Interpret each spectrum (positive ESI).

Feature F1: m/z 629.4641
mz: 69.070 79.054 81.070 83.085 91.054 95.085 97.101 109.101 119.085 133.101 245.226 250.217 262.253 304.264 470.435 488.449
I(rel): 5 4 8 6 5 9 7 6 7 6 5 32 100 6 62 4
assignment: [C5H9+] [C6H7+] [C6H9+] [C6H11+] [C7H7+] [C7H11+] [C7H13+] [C8H13+] [C9H11+] [C10H13+] [C18H29+] [C16H28NO+] [C18H32N+] - [C32H56NO+] -
-> C34H66N2O6P+; most likely C34H65N2O6P as [M+H]+. No structure assigned. Elutes at 21.4 min.

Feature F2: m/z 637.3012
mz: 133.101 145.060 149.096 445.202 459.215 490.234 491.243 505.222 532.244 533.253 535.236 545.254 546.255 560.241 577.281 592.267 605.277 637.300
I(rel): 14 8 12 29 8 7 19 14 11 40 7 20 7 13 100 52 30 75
assignment: [C10H13+] [C5H9N2O3+] [C10H13O+] - [C29H31O5+] - [C31H31N4O2+] [C31H29N4O3+] [C30H34N3O6+] [C33H33N4O3+] - [C34H33N4O3+ (loss of C3H8O3)] - - [C35H37N4O4+ (loss of C2H4O2)] - - [C37H41N4O6+ (precursor)]
-> C37H41N4O6+; most likely C37H40N4O6 as [M+H]+. No structure assigned. Class: Tetrapyrroles and derivatives. Elutes at 21.4 min.
Possible structures for C37H40N4O6 [M+H]+ (probability): 0.16 C=CC1=C(C)C2=CC3=NC(=C(CC(=O)OC)C4=NC(=CC5=NC(=CC1=N2)C(C)=C5CC)C(C)=C4C(=O)OC)C(CCC(=O)OC)C3C; 0.05 CCC1=C(C)C2=NC1=CC1=C(C)C3=C(O)C(C)(C(=O)OC)C(=C4NC(=CC5=NC(=C2)C(CC=O)=C5C)C(C)C4CCC(=O)OC)C3=N1; 0.79 something else

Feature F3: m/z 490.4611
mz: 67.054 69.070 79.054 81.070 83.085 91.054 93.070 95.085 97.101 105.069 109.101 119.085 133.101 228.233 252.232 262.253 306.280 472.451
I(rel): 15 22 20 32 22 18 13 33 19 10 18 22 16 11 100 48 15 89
assignment: [C5H7+] [C5H9+] [C6H7+] [C6H9+] [C6H11+] [C7H7+] [C7H9+] [C7H11+] [C7H13+] [C8H9+] [C8H13+] [C9H11+] [C10H13+] - [C16H30NO+] [C18H32N+] - [C32H58NO+ (loss of H2O)]
-> The ion is C32H60NO2+. Elutes at 21.5 min.

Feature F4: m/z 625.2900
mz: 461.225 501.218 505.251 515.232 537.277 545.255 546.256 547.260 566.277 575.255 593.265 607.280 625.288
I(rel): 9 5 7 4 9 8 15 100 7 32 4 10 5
assignment: - - - - [C31H41N2O4S+ (loss of C4H2F2)] - [C34H36F2O4+•] - - [C34H37F2N2O2S+ (loss of CH6O2)] [C34H39F2N2O3S+ (loss of CH4O)] [C35H41F2N2O3S+ (loss of H2O)] [C35H43F2N2O4S+ (precursor)]
-> Level 4: C35H42F2N2O4S | [M+H]+. Elutes at 21.6 min.

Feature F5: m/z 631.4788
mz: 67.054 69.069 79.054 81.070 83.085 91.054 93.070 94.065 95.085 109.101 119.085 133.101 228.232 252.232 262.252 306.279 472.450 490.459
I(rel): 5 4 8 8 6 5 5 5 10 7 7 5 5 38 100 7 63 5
assignment: [C5H7+] [C5H9+] [C6H7+] [C6H9+] [C6H11+] [C7H7+] [C7H9+] [C6H8N+] [C7H11+] [C8H13+] [C9H11+] [C10H13+] [C14H30NO+] [C16H30NO+] [C18H32N+] [C20H36NO+] [C32H58NO+] [C32H60NO2+]
-> [M+H]+ of PE-Cer 32:2;O2, C34H67N2O6P. Elutes at 21.6 min.

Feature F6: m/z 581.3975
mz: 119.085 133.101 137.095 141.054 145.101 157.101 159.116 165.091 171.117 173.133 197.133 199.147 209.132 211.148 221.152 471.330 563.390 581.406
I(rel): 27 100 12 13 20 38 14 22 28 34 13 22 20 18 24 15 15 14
assignment: [C9H11+] [C10H13+] - [C7H9O3+] [C11H13+] [C12H13+] [C12H15+] [C10H13O2+] [C13H15+] [C13H17+] [C15H17+] [C15H19+] [C16H17+] [C16H19+] - - [C40H51O2+ (loss of H2O)] -
-> C40H53O3+; most likely C40H52O3 as [M+H]+. No structure assigned. Class: Prenol lipids. Elutes at 21.7 min.

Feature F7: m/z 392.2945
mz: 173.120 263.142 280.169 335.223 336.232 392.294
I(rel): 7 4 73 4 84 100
assignment: - [C19H19O+] [C19H22NO+] - [C23H30NO+ (loss of C4H8)] [C27H38NO+ (precursor)]
-> C27H38NO+; most likely C27H37NO as [M+H]+. No structure assigned. Elutes at 21.7 min.

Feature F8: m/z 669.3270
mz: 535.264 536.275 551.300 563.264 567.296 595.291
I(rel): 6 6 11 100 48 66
assignment: - [C30H38N3O6+] - [C34H35N4O4+] [C34H39N4O4+] [C35H39N4O5+ (loss of C3H6O2)]
-> C38H45N4O7+; most likely C38H44N4O7 as [M+H]+. No structure assigned. Class: Tetrapyrroles and derivatives. Elutes at 21.9 min.
Possible structures for C38H44N4O7 [M+H]+ (probability): 0.23 CCc1c(C)c2[nH]c1=Cc1[nH]c3c(c1C)C(=O)C(C)(C(=O)OC)C3=C1NC(=Cc3[nH]c(c(CC(=O)OC)c3C)C=2)C(C)C1CCC(=O)OC; 0.77 something else

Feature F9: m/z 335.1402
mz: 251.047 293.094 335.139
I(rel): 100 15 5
assignment: [C12H12O4P+ (loss of C6H12)] [C15H18O4P+ (loss of C3H6)] [C18H24O4P+ (precursor)]
-> C18H24O4P+; most likely C18H23O4P as [M+H]+. No structure assigned. Elutes at 21.9 min.
Possible structures for C18H23O4P [M+H]+ (probability): 0.06 bis(2-propan-2-ylphenyl) hydrogen phosphate, CC(C)c1ccccc1OP(=O)(O)Oc1ccccc1C(C)C; 0.06 bis(4-propan-2-ylphenyl) hydrogen phosphate, CC(C)c1ccc(OP(=O)(O)Oc2ccc(C(C)C)cc2)cc1; 0.06 bis(3-propan-2-ylphenyl) hydrogen phosphate, CC(C)c1cccc(OP(=O)(O)Oc2cccc(C(C)C)c2)c1; 0.82 something else

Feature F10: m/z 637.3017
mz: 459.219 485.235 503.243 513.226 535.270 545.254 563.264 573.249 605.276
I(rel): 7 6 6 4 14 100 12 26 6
assignment: - - - [C32H33O6+] [C33H35N4O3+] [C34H33N4O3+ (loss of C3H8O3)] [C34H35N4O4+ (loss of C3H6O2)] [C35H33N4O4+ (loss of C2H8O2)] [C36H37N4O5+ (loss of CH4O)]
-> C37H41N4O6+; most likely C37H40N4O6 as [M+H]+. No structure assigned. Class: Tetrapyrroles and derivatives. Elutes at 22.0 min.
Possible structures for C37H40N4O6 [M+H]+ (probability): 0.26 C=Cc1c(C)c2cc3nc(c(CC(=O)OC)c4nc(cc5[nH]c(cc1[nH]2)c(C)c5CC)C(C)=C4C(=O)OC)C(=CCC(=O)OC)C3C; 0.03 C=Cc1c(C)c2cc3nc(c(CCC(=O)OC)c4nc(cc5[nH]c(cc1[nH]2)c(C)c5CC)C(C)=C4C(=O)OC)C(CCC(=O)O)=C3C; 0.71 something else

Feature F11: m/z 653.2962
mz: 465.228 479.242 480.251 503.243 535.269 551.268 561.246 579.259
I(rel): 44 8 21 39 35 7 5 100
assignment: - - - - - - - [C34H35N4O5+ (loss of C3H6O2)]
-> C37H41N4O7+; most likely C37H40N4O7 as [M+H]+. No structure assigned. Elutes at 22.1 min.
Possible structures for C37H40N4O7 [M+H]+ (probability): 0.30 C=Cc1c(C)c2cc3nc(c4c5nc(cc6[nH]c(cc1[nH]2)c(C)c6CC)C(C)=C5C(=O)OC4(OC)C(=O)OC)C(CCC(=O)OC)C3C; 0.24 C=Cc1c2[nH]c(c1C)C=C1N=C(C(=C(O)C(=O)OC)C3=NC(=CC4=NC(=C2)C(C)=C4CC)C(C)=C3C(=O)OC)C(CCC(=O)OC)C1C; 0.03 CCC1=C(C=O)c2cc3[nH]c(cc4nc(c5c6[nH]c(cc1n2)c(C)c6C(=O)C5(OC)C(=O)OC)C(CCC(=O)OC)C4C)c(C)c3CC (in silico); 0.43 something else

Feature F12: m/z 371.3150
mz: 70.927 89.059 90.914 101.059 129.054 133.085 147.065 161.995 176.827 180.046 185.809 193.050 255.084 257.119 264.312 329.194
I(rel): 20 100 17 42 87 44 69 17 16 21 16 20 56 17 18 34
assignment: - - - [C5H9O2+] [C6H9O3+] - [C6H11O4+] - - - - - - - - -
-> The ion is C22H43O4+. Elutes at 22.1 min.

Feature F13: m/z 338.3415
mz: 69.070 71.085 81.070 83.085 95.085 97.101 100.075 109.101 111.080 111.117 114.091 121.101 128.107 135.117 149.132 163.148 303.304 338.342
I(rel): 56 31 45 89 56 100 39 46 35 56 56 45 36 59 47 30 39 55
assignment: [C5H9+] [C5H11+] [C6H9+] [C6H11+] [C7H11+] [C7H13+] [C5H10NO+] [C8H13+] [C7H11O+] [C8H15+] [C6H12NO+] [C9H13+] [C7H14NO+] [C10H15+] [C11H17+] [C12H19+] [C22H39+ (loss of H2O + NH3)] [C22H44NO+ (precursor)]
-> [M+H]+ of FA 22:1 amide, C22H43NO; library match, given at the level the spectrum supports. Double-bond position and branching are not determined. (fatty acid amide). Elutes at 22.2 min.

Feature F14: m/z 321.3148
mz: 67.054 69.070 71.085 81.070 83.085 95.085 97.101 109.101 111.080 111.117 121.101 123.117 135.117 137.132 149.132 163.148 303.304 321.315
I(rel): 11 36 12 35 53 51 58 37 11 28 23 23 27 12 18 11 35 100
assignment: [C5H7+] [C5H9+] [C5H11+] [C6H9+] [C6H11+] [C7H11+] [C7H13+] [C8H13+] [C7H11O+] [C8H15+] [C9H13+] [C9H15+] [C10H15+] [C10H17+] [C11H17+] [C12H19+] [C22H39+ (loss of H2O)] [C22H41O+ (precursor)]
-> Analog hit: FA 18:1 | [M+H-H2O]+ | delta +56.0626 | +C4H8. That gives C22H41O+. Reads as C4H8 more (longer chain). Elutes at 22.2 min.

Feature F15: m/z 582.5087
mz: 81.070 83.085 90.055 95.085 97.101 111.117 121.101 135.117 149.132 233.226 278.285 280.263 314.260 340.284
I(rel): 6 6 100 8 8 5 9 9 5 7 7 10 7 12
assignment: [C6H9+] [C6H11+] [C3H8NO2+] [C7H11+] [C7H13+] [C8H15+] [C9H13+] [C10H15+] [C11H17+] [C17H29+] [C19H36N+] [C18H34NO+] - [C20H38NO3+]
-> The ion is C35H68NO5+. Elutes at 22.3 min.

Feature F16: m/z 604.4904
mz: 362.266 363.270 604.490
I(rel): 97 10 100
assignment: [C20H37NNaO3+] - [C35H67NNaO5+ (precursor)]
-> C35H67NNaO5+; most likely C35H67NO5 as [M+Na]+. No structure assigned. Class: Carboxylic acids and derivatives. This ion alone may not settle the call. Elutes at 22.3 min.

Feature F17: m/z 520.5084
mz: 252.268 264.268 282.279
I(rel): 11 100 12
assignment: [C17H34N+] [C18H34N+] [C18H36NO+]
-> ceramide; Cer 18:1;O2/16:0; C34H67NO3; [M+H-H2O]+. Double-bond positions are not determined. Elutes at 22.4 min.

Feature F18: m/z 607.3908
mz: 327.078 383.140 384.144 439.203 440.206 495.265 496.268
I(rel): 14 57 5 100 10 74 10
assignment: [C18H16O4P+] [C22H24O4P+] - [C26H32O4P+] - [C30H40O4P+] -
-> C38H56O4P+; most likely C38H55O4P as [M+H]+. No structure assigned. Class: Organic phosphoric acids and derivatives. Elutes at 22.9 min.
Possible structures for C38H55O4P [M+H]+ (probability): 0.16 CC(C)(C)c1ccc(OP(=O)(Oc2ccc(C(C)(C)C)cc2C(C)(C)C)Oc2ccc(C(C)(C)C)cc2C(C)(C)C)cc1 (in silico); 0.05 (2-tert-butylphenyl) bis(2,4-ditert-butylphenyl) phosphate, CC(C)(C)c1ccc(OP(=O)(Oc2ccccc2C(C)(C)C)Oc2ccc(C(C)(C)C)cc2C(C)(C)C)c(C(C)(C)C)c1; 0.79 something else

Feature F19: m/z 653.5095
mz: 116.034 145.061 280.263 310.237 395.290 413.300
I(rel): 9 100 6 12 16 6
assignment: [C4H6NO3+] [C5H9N2O3+] [C18H34NO+] [C18H32NO3+] [C22H39N2O4+] [C22H41N2O5+]
-> C37H69N2O7+; most likely C37H68N2O7 as [M+H]+. No structure assigned. Class: Carboxylic acids and derivatives. Elutes at 23.0 min.
Possible structures for C37H68N2O7 [M+H]+ (probability): 0.46 CC(C)CCCCCCCC=CCCC(=O)OC(CCCCCCCCCCCC(C)C)CC(=O)NCC(=O)NC(CO)C(=O)O; 0.09 CCCCCC=CCCCCCCCC(=O)OC(CCCCCCCC)CCCCCCCC(=O)NCC(=O)NC(CO)C(=O)O; 0.45 something else

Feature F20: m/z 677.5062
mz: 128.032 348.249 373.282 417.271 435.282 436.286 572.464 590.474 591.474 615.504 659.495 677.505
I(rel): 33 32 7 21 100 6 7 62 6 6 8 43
assignment: [C3H7NNaO3+] [C19H35NNaO3+] [C21H38N2NaO2+] [C22H38N2NaO4+] [C22H40N2NaO5+] - - [C34H65NNaO5+ (loss of C3H5NO2)] - [C36H68N2NaO4+ (loss of CH2O3)] [C37H68N2NaO6+ (loss of H2O)] [C37H70N2NaO7+ (precursor)]
-> C37H70N2NaO7+; most likely C37H70N2O7 as [M+Na]+. No structure assigned. Class: Carboxylic acids and derivatives. Elutes at 23.8 min.
Possible structures for C37H70N2O7 [M+Na]+ (probability): 0.48 CC(C)CCCCCCCCCCCC(=O)OC(CCCCCCCCCCCC(C)C)CC(=O)NCC(=O)NC(CO)C(=O)O; 0.07 NAGlySer 15:0/17:0, CCCCCCCCCCCCCCC(=O)OC(CCCCCCCC)CCCCCCCC(=O)NCC(=O)NC(CO)C(=O)O; 0.05 CCCC(C)CCCCCCCCCC(CC(=O)NCC(=O)NC(CO)C(=O)O)OC(=O)CCCCCCCCCCCC(C)C; 0.40 something else

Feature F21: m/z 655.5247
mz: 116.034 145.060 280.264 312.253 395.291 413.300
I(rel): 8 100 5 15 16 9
assignment: [C4H6NO3+] [C5H9N2O3+] [C18H34NO+] [C18H34NO3+] [C22H39N2O4+] [C22H41N2O5+]
-> C37H71N2O7+; most likely C37H70N2O7 as [M+H]+. No structure assigned. Class: Carboxylic acids and derivatives. Elutes at 23.8 min.
Possible structures for C37H70N2O7 [M+H]+ (probability): 0.49 CC(C)CCCCCCCCCCCC(=O)OC(CCCCCCCCCCCC(C)C)CC(=O)NCC(=O)NC(CO)C(=O)O; 0.08 NAGlySer 15:0/17:0, CCCCCCCCCCCCCCC(=O)OC(CCCCCCCC)CCCCCCCC(=O)NCC(=O)NC(CO)C(=O)O; 0.43 something else

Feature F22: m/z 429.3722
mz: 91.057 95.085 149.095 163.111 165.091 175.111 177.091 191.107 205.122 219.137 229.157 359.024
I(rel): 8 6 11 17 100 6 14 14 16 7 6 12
assignment: - [C7H11+] [C10H13O+] [C11H15O+] [C10H13O2+] [C12H15O+] [C11H13O2+] [C12H15O2+] [C13H17O2+] [C14H19O2+] - -
-> The ion is C29H49O2+. Elutes at 24.4 min.
Possible structures (probability): 0.12 Cc1c(C)c2c(c(C)c1O)C=CC(C)(CCCC(C)CCCC(C)CCCC(C)C)O2 as [M+H]+; 0.09 Tocopherylquinone, CC1=C(C)C(=O)C(CCC(C)(O)CCCC(C)CCCC(C)CCCC(C)C)=C(C)C1=O as [M+H-H2O]+; 0.04 Cc1c(C)c2c(c(C)c1O)CCC(C)(CCCC(C)CCCC(C)CCCC(C)(C)O)O2 as [M+H-H2O]+; 0.03 13-hydroxy-alpha-tocopherol, Cc1c(C)c2c(c(C)c1O)CCC(C)(CCCC(C)CCCC(C)CCCC(C)CO)O2 as [M+H-H2O]+; 0.72 something else

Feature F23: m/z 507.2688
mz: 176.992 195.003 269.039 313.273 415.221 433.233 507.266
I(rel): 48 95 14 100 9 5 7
assignment: [C3H7NaO5P+] [C3H9NaO6P+] [C6H15NaO8P+] [C19H37O3+] [C19H37NaO6P+ (loss of C3H8O3)] - [C22H45NaO9P+ (precursor)]
-> [M+Na]+ of LPG 16:0, C22H45O9P. Elutes at 24.8 min.

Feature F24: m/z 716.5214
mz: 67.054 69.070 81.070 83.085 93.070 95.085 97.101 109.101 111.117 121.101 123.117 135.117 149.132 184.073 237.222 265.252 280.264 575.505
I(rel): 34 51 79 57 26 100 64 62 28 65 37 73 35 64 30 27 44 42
assignment: [C5H7+] [C5H9+] [C6H9+] [C6H11+] [C7H9+] [C7H11+] [C7H13+] [C8H13+] [C8H15+] [C9H13+] [C9H15+] [C10H15+] [C11H17+] [C5H15NO4P+] [C16H29O+] [C18H33O+] [C18H34NO+] -
-> The ion is C39H75NO8P+. Class: Glycerophospholipids. Elutes at 24.9 min.

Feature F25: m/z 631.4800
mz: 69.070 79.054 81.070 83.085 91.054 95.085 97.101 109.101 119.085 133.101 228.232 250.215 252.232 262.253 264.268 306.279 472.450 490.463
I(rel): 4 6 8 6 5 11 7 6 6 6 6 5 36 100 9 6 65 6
assignment: [C5H9+] [C6H7+] [C6H9+] [C6H11+] [C7H7+] [C7H11+] [C7H13+] [C8H13+] [C9H11+] [C10H13+] [C14H30NO+] [C16H28NO+] [C16H30NO+] [C18H32N+] [C18H34N+] [C20H36NO+] [C32H58NO+] [C32H60NO2+]
-> [M+H]+ of PE-Cer 32:2;O2, C34H67N2O6P. Elutes at 24.9 min.

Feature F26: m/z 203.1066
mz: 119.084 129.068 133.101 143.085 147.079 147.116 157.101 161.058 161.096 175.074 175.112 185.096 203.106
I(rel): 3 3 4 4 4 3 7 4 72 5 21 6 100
assignment: - - [C10H13+ (loss of C3H2O2)] [C11H11+ (loss of C2H4O2)] [C10H11O+ (loss of C3H4O)] [C11H15+ (loss of C2O2)] [C12H13+ (loss of CH2O2)] - [C11H13O+ (loss of C2H2O)] - [C12H15O+ (loss of CO)] [C13H13O+ (loss of H2O)] [C13H15O2+ (precursor)]
-> The ion is C13H15O2+. Elutes at 25.2 min.

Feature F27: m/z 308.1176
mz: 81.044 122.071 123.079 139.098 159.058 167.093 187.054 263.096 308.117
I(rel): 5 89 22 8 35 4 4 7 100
assignment: [C4H5N2+] [C6H8N3+] [C6H9N3+•] [C6H11N4+] [C6H11N2OS+] [C7H11N4O+] [C7H11N2O2S+] [C12H15N4OS+ (loss of CH3NO)] [C13H18N5O2S+ (precursor)]
-> The ion is C13H18N5O2S+. Elutes at 25.3 min.

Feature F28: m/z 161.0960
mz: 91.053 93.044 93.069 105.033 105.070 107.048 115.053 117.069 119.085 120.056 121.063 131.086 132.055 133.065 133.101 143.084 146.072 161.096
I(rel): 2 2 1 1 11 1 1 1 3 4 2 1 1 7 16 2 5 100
assignment: [C7H7+ (loss of C4H6O)] - [C7H9+ (loss of C4H4O)] [C7H5O+ (loss of C4H8)] [C8H9+ (loss of C3H4O)] - - - [C9H11+ (loss of C2H2O)] - - [C10H11+ (loss of CH2O)] - [C9H9O+ (loss of C2H4)] [C10H13+ (loss of CO)] - [C10H10O+•] [C11H13O+ (precursor)]
-> The ion is C11H13O+. May be an in-source fragment. Elutes at 25.5 min.

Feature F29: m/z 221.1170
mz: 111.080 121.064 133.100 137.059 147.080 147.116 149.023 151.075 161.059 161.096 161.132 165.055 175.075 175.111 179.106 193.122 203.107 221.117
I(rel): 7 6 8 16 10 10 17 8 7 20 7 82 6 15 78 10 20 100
assignment: [C7H11O+] [C8H9O+] [C10H13+ (loss of C3H4O3)] [C8H9O2+ (loss of C5H8O)] [C10H11O+ (loss of C3H6O2)] [C11H15+ (loss of C2H2O3)] [C8H5O3+ (loss of C5H12)] [C9H11O2+ (loss of C4H6O)] [C10H9O2+ (loss of C3H8O)] [C11H13O+ (loss of C2H4O2)] - [C9H9O3+ (loss of C4H8)] [C11H11O2+ (loss of C2H6O)] [C12H15O+ (loss of CH2O2)] [C11H15O2+ (loss of C2H2O)] [C12H17O2+ (loss of CO)] [C13H15O2+ (loss of H2O)] [C13H17O3+ (precursor)]
-> The ion is C13H17O3+. Elutes at 26.3 min.

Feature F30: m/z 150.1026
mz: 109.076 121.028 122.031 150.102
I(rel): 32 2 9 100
assignment: [C6H9N2+ (loss of C2H3N)] - - [C8H12N3+ (precursor)]
-> The ion is C8H12N3+. Elutes at 27.0 min.

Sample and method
Source given for the study: environmental samples
Acquired on: Q Exactive
Preparation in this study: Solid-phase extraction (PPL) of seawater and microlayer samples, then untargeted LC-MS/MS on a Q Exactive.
Material: dissolved organic matter
Extract: solid-phase extraction (PPL)
Setting: seaspray mesocosm
Title: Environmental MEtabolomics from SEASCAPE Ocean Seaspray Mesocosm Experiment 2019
